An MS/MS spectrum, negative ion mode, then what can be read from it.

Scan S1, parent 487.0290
156.027:100[C7H4F2NO-] 487.029:84[C21H10ClF6N2O3- precursor] 304.016:76 329.011:68[C14H6ClF4N2O-] 467.023:43[C21H9ClF5N2O3- loss of HF] 411.040:43 194.983:41[C7H3ClF3O-] 447.017:30 178.988:26[C7H3ClF3-] 104.013:25 289.043:20 150.024:14 284.009:14[C13H6ClF3NO-] 269.037:14 124.020:7 283.002:5 248.033:5[C13H5F3NO-] 238.048:4[C12H7F3NO-] 95.012:4
Call: Flufenoxuron, C21H11ClF6N2O3, [M-H]-, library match (level 2). SMILES O=C(NC(=O)c1c(F)cccc1F)Nc1ccc(Oc2ccc(C(F)(F)F)cc2Cl)cc1F.
